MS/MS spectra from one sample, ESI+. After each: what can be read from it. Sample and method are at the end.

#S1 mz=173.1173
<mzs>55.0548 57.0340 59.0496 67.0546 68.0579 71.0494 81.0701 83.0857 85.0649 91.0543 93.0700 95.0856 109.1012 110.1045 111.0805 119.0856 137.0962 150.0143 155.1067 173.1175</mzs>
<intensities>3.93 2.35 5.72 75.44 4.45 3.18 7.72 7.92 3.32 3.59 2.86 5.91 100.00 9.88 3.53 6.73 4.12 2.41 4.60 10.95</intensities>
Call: Main product ions: 119.0856 C9H11+, 109.1012 C8H13+, 95.0856 C7H11+, 83.0857 C6H11+, 81.0701 C6H9+, 67.0546 C5H7+. The ion is C9H17O3+. Confidence 1.00. Observed at 3.1 min.

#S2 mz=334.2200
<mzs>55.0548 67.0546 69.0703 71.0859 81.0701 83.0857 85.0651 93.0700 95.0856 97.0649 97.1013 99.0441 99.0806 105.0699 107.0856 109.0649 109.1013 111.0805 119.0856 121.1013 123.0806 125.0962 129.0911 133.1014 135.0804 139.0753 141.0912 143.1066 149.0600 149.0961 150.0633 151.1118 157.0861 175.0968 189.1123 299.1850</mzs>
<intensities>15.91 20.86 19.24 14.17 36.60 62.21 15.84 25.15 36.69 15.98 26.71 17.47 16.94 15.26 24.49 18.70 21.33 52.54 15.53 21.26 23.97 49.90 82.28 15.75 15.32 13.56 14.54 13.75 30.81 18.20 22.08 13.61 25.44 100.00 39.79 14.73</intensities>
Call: Fragments: 175.0968 C8H15O4+, 129.0911 C7H13O2+. C16H32NO6+; most likely C16H28O6 as [M+NH4]+. No structure assigned. Confidence 0.97. Observed at 3.2 min.

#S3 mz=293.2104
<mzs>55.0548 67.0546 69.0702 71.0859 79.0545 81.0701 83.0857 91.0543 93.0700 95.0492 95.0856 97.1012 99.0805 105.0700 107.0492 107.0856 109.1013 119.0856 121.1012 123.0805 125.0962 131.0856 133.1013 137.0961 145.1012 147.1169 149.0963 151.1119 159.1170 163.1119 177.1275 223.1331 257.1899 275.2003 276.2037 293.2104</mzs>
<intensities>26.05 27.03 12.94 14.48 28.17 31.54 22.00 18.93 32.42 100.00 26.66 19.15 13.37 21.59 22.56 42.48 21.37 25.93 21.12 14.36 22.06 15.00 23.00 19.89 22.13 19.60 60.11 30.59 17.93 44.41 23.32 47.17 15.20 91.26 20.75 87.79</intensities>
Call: Main product ions: 275.2003 C18H27O2+, 223.1331 C13H19O3+, 149.0963 C10H13O+, 95.0492 C6H7O+. The ion is C18H29O3+. Confidence 1.00. Observed at 3.4 min.

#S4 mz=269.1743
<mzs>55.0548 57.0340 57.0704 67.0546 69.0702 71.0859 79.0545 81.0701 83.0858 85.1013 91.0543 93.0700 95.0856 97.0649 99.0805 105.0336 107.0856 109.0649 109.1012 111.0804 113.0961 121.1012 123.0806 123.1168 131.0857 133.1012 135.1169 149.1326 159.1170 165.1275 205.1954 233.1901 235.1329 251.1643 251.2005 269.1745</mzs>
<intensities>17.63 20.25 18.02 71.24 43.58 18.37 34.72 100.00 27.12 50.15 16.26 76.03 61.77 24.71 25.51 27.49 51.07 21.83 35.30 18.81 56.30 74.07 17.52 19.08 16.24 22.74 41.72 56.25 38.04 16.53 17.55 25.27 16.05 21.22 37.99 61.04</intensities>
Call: Assigned ions: 93.0700 C7H9+, 81.0701 C6H9+, 67.0546 C5H7+. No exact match. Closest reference: Dodecanedioic acid, O=C(O)CCCCCCCCCCC(=O)O ([M+H-H2O]+ 213.1485), shifted by +56.0262 (+C3H4O). Ion formula C15H25O4+. Treat the relationship as a lead only. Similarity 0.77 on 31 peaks. Observed at 3.4 min.

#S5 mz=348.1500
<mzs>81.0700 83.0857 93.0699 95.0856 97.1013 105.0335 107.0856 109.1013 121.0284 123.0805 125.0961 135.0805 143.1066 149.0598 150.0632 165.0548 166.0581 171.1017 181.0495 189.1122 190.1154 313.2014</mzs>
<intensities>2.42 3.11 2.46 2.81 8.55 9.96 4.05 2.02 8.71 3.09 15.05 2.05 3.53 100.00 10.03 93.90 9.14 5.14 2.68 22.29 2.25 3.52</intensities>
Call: Unassigned. Observed at 3.4 min.

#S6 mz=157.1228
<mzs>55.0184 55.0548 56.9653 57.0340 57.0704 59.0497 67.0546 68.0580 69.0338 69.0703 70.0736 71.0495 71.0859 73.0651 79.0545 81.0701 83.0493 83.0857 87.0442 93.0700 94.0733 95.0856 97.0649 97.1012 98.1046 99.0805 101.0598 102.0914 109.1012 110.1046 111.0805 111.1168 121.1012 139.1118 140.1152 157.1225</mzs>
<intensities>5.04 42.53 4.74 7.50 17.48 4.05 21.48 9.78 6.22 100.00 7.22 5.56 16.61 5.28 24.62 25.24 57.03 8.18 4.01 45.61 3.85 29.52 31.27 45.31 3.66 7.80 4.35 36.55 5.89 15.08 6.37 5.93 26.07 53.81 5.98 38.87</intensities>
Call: Main product ions: 139.1118 C9H15O+, 83.0493 C5H7O+, 69.0703 C5H9+. C9H17O2+; most likely C9H16O2 as [M+H]+. No structure assigned. Confidence 0.96. Observed at 3.2 min.

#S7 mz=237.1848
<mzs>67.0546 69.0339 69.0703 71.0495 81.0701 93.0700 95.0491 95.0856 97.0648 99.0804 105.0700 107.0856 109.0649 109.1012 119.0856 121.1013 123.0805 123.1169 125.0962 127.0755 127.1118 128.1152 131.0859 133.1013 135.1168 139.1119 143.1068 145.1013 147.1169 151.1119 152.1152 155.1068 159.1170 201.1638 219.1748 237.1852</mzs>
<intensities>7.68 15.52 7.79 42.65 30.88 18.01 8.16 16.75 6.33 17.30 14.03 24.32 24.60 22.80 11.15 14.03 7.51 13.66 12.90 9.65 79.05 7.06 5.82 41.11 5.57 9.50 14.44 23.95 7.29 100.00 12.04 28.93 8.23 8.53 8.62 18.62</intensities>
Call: The ion is C15H25O2+. Confidence 1.00. Observed at 3.4 min.

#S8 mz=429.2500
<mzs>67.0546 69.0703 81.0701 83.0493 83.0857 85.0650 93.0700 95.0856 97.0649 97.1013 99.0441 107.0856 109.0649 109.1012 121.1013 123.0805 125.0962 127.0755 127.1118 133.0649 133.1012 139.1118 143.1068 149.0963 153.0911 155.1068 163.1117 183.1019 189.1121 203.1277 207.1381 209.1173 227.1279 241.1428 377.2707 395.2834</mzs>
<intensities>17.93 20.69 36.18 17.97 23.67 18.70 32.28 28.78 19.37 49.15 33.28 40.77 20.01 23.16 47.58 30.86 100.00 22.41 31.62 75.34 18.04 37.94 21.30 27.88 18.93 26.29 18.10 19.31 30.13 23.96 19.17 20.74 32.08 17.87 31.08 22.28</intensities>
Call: Main product ions: 133.0649 C9H9O+, 97.1013 C7H13+. The ion is C22H37O8+. Confidence 0.98. Observed at 3.2 min.

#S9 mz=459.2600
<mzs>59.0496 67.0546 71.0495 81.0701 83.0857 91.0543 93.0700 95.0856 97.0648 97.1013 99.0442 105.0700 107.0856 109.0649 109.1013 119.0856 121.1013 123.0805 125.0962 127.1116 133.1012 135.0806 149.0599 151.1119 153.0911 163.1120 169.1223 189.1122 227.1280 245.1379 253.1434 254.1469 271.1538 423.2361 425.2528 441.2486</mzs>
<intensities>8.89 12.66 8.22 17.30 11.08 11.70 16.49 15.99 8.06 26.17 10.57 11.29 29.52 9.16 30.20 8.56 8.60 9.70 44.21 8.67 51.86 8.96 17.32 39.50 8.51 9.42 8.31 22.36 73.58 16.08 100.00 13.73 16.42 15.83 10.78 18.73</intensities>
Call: Peaks explained: 253.1434 C14H21O4+, 227.1280 C12H19O4+, 133.1012 C10H13+. The ion is C23H39O9+. Confidence 0.96. Observed at 3.3 min.

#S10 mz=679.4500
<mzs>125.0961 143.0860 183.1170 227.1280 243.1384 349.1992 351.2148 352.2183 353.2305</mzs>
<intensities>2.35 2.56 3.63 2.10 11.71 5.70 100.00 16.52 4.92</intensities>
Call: No annotation. Observed at 3.2 min.

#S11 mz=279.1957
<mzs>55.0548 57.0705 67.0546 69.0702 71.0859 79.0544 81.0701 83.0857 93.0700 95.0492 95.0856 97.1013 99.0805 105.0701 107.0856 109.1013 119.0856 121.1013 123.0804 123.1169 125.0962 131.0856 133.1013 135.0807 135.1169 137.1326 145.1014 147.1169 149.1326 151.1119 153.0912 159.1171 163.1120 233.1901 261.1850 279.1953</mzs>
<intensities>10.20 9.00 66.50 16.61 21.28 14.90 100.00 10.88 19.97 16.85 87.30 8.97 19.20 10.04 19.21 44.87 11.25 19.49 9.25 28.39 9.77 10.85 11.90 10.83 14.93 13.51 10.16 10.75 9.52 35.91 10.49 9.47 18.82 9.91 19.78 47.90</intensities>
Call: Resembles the [M+H-H2O]+ spectrum of FA 17:2;O (m/z 265.2162); the precursor differs by +O -H2. Ion formula C17H27O3+. Reads as CH2 oxidized to a carbonyl. The scaffold is a hypothesis. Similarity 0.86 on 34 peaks. Observed at 3.4 min.

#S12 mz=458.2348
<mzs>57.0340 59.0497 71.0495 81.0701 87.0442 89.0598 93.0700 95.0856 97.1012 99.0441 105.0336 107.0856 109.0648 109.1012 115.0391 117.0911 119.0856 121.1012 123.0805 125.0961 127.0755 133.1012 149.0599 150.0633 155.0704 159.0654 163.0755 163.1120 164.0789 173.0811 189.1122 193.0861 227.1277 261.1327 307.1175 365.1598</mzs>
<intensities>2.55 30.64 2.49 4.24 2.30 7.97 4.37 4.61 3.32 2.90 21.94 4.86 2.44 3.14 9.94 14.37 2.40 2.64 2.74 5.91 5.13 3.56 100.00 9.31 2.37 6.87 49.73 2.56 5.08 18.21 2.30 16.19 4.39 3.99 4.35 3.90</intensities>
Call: Fragment formulas: 163.0755 C10H11O2+, 149.0599 C9H9O2+, 105.0336 C7H5O+, 59.0497 C3H7O+. C22H36NO9+; most likely C22H32O9 as [M+NH4]+. No structure assigned. Confidence 0.96. Observed at 3.4 min.

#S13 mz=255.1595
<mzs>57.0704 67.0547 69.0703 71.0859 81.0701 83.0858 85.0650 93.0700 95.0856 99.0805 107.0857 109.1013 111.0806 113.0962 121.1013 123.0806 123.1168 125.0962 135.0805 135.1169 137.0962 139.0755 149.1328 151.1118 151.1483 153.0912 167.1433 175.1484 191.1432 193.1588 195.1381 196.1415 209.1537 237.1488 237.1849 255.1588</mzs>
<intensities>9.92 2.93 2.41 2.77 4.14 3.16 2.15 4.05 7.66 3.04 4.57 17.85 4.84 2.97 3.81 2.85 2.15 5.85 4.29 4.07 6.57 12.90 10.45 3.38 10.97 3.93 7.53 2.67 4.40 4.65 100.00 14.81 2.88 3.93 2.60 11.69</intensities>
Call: The ion is C14H23O4+. Confidence 0.99. Observed at 3.3 min.

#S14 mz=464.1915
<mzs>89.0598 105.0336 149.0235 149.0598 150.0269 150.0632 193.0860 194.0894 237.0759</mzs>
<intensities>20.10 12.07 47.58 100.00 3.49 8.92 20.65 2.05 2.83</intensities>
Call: Main product ions: 193.0860 C11H13O3+, 149.0598 C9H9O2+, 149.0235 C8H5O3+, 105.0336 C7H5O+, 89.0598 C4H9O2+. C23H30NO9+; most likely C23H26O9 as [M+NH4]+. No structure assigned. Confidence 0.99. Observed at 3.3 min.
Structure candidates for C23H26O9 [M+NH4]+, most likely first: O=C(OCCOCCOC(=O)c1ccccc1C(=O)OCCOCCO)c1ccccc1 (in silico) 23% | something else 77%

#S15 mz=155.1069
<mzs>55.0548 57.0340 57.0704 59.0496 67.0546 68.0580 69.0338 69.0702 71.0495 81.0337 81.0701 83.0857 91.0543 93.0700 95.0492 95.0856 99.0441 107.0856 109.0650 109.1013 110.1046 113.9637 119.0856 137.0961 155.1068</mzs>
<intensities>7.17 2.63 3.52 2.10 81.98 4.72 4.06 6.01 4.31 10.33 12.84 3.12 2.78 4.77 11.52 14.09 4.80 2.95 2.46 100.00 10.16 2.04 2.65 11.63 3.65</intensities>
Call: Main product ions: 137.0961 C9H13O+, 109.1013 C8H13+, 95.0856 C7H11+, 95.0492 C6H7O+, 81.0701 C6H9+, 67.0546 C5H7+. The ion is C9H15O2+. Confidence 1.00. Observed at 3.2 min.

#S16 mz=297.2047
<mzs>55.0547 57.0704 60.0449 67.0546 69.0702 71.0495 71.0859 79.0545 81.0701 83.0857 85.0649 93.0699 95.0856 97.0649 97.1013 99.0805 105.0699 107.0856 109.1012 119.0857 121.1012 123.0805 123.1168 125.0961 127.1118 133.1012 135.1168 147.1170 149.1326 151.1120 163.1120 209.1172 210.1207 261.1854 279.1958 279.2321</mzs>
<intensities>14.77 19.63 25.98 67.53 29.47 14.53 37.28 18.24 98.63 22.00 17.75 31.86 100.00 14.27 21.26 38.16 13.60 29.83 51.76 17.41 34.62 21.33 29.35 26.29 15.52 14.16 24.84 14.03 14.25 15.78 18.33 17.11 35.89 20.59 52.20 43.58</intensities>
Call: Assigned ions: 279.1958 C17H27O3+, 95.0856 C7H11+, 81.0701 C6H9+, 67.0546 C5H7+. The ion is C17H29O4+. Confidence 0.98. Observed at 3.4 min.

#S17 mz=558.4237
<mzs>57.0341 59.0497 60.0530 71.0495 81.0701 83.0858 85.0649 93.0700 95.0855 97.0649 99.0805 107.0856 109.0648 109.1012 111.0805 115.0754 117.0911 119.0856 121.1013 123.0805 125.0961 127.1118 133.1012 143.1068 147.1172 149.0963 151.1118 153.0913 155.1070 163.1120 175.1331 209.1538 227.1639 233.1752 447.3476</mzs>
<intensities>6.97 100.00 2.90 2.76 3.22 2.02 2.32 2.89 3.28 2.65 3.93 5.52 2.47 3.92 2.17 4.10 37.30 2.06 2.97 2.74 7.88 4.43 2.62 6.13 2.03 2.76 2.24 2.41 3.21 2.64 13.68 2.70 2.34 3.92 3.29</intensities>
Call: Fragments: 175.1331 C9H19O3+, 143.1068 C8H15O2+, 117.0911 C6H13O2+, 107.0856 C8H11+, 59.0497 C3H7O+, 57.0341 C3H5O+. Best structure, with high confidence: PPG (9), CC(O)COC(C)COC(C)COC(C)COC(C)COC(C)COC(C)COC(C)COC(C)CO (C27H56O10, [M+NH4]+). Confidence 0.91. Observed at 3.3 min.
Structure candidates for C27H56O10 [M+NH4]+, most likely first: PPG (9), CC(O)COC(C)COC(C)COC(C)COC(C)COC(C)COC(C)COC(C)COC(C)CO 91% | something else 9%

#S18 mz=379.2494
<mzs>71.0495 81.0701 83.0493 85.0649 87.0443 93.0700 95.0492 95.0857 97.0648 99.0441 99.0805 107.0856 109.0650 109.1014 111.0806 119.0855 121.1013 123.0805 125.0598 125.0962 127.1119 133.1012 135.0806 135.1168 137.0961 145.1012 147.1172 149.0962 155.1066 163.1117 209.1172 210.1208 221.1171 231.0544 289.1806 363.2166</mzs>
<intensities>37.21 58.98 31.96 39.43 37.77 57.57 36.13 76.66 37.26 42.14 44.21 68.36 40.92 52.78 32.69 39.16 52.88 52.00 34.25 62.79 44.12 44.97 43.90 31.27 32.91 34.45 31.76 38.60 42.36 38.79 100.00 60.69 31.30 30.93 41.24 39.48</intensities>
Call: The ion is C22H35O5+. Confidence 1.00. Observed at 3.3 min.

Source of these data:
Organism: Homo sapiens
MS platform: Q Exactive
Study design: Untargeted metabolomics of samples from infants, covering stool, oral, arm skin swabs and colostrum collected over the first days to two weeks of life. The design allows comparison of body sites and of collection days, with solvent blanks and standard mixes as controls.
This injection: material: arm skin swab; method: C18 reverse phase, positive ESI, Q Exactive; extract: ethanol-water (9:1)
Tags: SEED, untargeted metabolomics, fecal
MassIVE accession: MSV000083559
